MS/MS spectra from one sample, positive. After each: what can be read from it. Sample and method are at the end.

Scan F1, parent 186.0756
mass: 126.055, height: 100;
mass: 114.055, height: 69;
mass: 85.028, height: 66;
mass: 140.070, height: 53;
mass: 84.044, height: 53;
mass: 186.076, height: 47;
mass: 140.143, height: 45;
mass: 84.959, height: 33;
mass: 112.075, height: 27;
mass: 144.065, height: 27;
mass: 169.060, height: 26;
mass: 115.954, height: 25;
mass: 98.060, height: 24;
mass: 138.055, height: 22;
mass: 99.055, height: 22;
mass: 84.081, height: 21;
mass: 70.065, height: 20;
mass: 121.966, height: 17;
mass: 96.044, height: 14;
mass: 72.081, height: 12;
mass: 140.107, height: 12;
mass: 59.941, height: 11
Ion formula C8H12NO4+; adduct and structure open. Estimated probability 1.00. Observed at 5.9 min.
Peak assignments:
  m/z 70.065 C4H8N+ (loss of C4H4O4)
  m/z 72.081 C4H10N+ (loss of C4H2O4)
  m/z 84.044 C4H6NO+ (loss of C4H6O3)
  m/z 84.081 C5H10N+ (loss of C3H2O4)
  m/z 85.028 C4H5O2+ (loss of C4H7NO2)
  m/z 96.044 C5H6NO+ (loss of C3H6O3)
  m/z 98.060 C5H8NO+ (loss of C3H4O3)
  m/z 112.075 C6H10NO+ (loss of C2H2O3)
  m/z 114.055 C5H8NO2+ (loss of C3H4O2)
  m/z 126.055 C6H8NO2+ (loss of C2H4O2)
  m/z 138.055 C7H8NO2+ (loss of CH4O2)
  m/z 140.070 C7H10NO2+ (loss of CH2O2)
  m/z 144.065 C6H10NO3+ (loss of C2H2O)
  m/z 186.076 precursor

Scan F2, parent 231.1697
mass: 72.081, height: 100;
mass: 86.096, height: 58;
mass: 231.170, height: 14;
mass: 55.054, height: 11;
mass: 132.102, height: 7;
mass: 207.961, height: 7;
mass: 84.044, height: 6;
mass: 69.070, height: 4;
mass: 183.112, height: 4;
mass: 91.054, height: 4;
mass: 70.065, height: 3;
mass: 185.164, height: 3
Likely formula C11H22N2O3 ([M+H]+, ion C11H23N2O3+). Class: Carboxylic acids and derivatives. Estimated probability 0.96. Observed at 5.9 min.
Peak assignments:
  m/z 55.054 C4H7+ (loss of C7H16N2O3)
  m/z 69.070 C5H9+ (loss of C6H14N2O3)
  m/z 72.081 C4H10N+ (loss of C7H13NO3)
  m/z 84.044 C4H6NO+ (loss of C7H17NO2)
  m/z 86.096 C5H12N+ (loss of C6H11NO3)
  m/z 132.102 C6H14NO2+ (loss of C5H9NO)
  m/z 231.170 precursor

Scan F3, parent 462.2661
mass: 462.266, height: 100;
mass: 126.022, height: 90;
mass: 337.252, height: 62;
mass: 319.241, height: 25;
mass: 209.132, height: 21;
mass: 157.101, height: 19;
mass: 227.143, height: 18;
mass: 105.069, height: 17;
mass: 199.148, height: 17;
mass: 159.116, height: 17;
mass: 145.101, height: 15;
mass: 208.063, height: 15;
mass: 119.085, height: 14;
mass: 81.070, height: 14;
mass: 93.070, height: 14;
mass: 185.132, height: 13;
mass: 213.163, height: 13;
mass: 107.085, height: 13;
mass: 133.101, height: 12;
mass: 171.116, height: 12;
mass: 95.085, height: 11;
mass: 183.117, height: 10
Level 3: related to the [M+H-2H2O]+ ion of Taurocholic acid, CC(CCC(=O)NCCS(=O)(=O)O)C1CCC2C3C(O)CC4CC(O)CCC4(C)C3CC(O)C12C, with -H2O (-18.0106 Da). That gives C26H40NO4S+. The scaffold is a hypothesis. Observed at 6.0 min.
Peak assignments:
  m/z 81.070 C6H9+
  m/z 93.070 C7H9+
  m/z 95.085 C7H11+
  m/z 105.069 C8H9+
  m/z 107.085 C8H11+
  m/z 119.085 C9H11+
  m/z 126.022 C2H8NO3S+
  m/z 133.101 C10H13+
  m/z 145.101 C11H13+
  m/z 157.101 C12H13+
  m/z 159.116 C12H15+
  m/z 171.116 C13H15+
  m/z 183.117 C14H15+
  m/z 185.132 C14H17+
  m/z 199.148 C15H19+
  m/z 208.063 C7H14NO4S+
  m/z 209.132 C16H17+
  m/z 213.163 C16H21+
  m/z 319.241 C24H31+ (loss of C2H9NO4S)
  m/z 337.252 C24H33O+ (loss of C2H7NO3S)
  m/z 462.266 precursor

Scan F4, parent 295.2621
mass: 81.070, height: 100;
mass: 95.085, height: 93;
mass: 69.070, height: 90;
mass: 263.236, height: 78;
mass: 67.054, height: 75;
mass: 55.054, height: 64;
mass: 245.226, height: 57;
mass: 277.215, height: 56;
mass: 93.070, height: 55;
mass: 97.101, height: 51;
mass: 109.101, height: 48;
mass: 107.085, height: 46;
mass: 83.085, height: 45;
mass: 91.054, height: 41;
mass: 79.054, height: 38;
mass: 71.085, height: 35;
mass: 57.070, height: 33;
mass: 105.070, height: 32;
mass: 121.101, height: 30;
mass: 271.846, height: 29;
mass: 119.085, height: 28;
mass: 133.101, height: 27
Ion formula C19H35O2+; adduct and structure open. Estimated probability 1.00. Observed at 6.2 min.
Peak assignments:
  m/z 55.054 C4H7+
  m/z 57.070 C4H9+
  m/z 67.054 C5H7+
  m/z 69.070 C5H9+
  m/z 71.085 C5H11+
  m/z 79.054 C6H7+
  m/z 81.070 C6H9+
  m/z 83.085 C6H11+
  m/z 91.054 C7H7+
  m/z 93.070 C7H9+
  m/z 95.085 C7H11+
  m/z 97.101 C7H13+ (loss of C12H22O2)
  m/z 105.070 C8H9+ (loss of C11H26O2)
  m/z 107.085 C8H11+ (loss of C11H24O2)
  m/z 109.101 C8H13+ (loss of C11H22O2)
  m/z 119.085 C9H11+ (loss of C10H24O2)
  m/z 121.101 C9H13+ (loss of C10H22O2)
  m/z 133.101 C10H13+ (loss of C9H22O2)
  m/z 245.226 C18H29+ (loss of CH6O2)
  m/z 263.236 C18H31O+ (loss of CH4O)

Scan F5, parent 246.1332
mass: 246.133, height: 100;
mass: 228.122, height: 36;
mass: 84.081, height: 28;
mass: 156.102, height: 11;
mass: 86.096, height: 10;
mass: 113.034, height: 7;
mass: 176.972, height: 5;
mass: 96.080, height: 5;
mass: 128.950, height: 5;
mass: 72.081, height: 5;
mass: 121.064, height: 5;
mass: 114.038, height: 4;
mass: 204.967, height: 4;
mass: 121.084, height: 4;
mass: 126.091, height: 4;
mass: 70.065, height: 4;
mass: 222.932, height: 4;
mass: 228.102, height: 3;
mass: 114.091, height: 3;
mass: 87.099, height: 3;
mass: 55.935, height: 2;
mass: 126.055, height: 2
Ion formula C11H20NO5+; adduct and structure open. Estimated probability 0.99. Observed at 6.2 min.
Peak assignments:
  m/z 70.065 C4H8N+ (loss of C7H12O5)
  m/z 72.081 C4H10N+ (loss of C7H10O5)
  m/z 84.081 C5H10N+ (loss of C6H10O5)
  m/z 86.096 C5H12N+ (loss of C6H8O5)
  m/z 96.080 C6H10N+ (loss of C5H10O5)
  m/z 114.091 C6H12NO+ (loss of C5H8O4)
  m/z 121.064 C8H9O+ (loss of C3H11NO4)
  m/z 126.055 C6H8NO2+ (loss of C5H12O3)
  m/z 126.091 C7H12NO+ (loss of C4H8O4)
  m/z 156.102 C8H14NO2+ (loss of C3H6O3)
  m/z 228.122 C11H18NO4+ (loss of H2O)
  m/z 246.133 precursor

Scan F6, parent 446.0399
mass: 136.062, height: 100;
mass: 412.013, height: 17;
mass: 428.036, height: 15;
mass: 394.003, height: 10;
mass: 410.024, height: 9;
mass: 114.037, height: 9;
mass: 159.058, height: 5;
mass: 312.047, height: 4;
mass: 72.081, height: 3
No annotation. Observed at 6.3 min.

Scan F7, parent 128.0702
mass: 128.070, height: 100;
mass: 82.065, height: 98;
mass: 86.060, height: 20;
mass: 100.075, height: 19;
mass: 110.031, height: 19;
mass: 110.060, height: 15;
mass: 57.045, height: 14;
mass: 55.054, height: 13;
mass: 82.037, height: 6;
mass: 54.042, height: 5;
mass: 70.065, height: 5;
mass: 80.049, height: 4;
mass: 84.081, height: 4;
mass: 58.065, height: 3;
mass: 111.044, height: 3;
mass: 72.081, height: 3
Ion formula C6H10NO2+; adduct and structure open. Estimated probability 1.00. Observed at 6.4 min.
Peak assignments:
  m/z 55.054 C4H7+ (loss of C2H3NO2)
  m/z 70.065 C4H8N+ (loss of C2H2O2)
  m/z 80.049 C5H6N+ (loss of CH4O2)
  m/z 82.065 C5H8N+ (loss of CH2O2)
  m/z 86.060 C4H8NO+ (loss of C2H2O)
  m/z 100.075 C5H10NO+ (loss of CO)
  m/z 110.060 C6H8NO+ (loss of H2O)
  m/z 128.070 precursor

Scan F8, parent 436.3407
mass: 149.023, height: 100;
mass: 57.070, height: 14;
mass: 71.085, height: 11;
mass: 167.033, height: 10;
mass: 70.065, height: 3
Likely formula C26H42O4 ([M+NH4]+, ion C26H46NO4+). Class: Benzene and substituted derivatives. Estimated probability 0.98. Observed at 6.4 min.
Peak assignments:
  m/z 57.070 C4H9+
  m/z 71.085 C5H11+
  m/z 149.023 C8H5O3+
  m/z 167.033 C8H7O4+

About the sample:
Source: Mus musculus
MS platform: Q Exactive
Preparation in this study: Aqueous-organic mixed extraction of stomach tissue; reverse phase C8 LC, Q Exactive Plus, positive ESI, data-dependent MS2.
Time: 12 days
Material: stomach tissue
Health: uninfected
Stomach position: left
Method: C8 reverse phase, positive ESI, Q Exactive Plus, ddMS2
Data set: Mice GIMap Stomach Positive
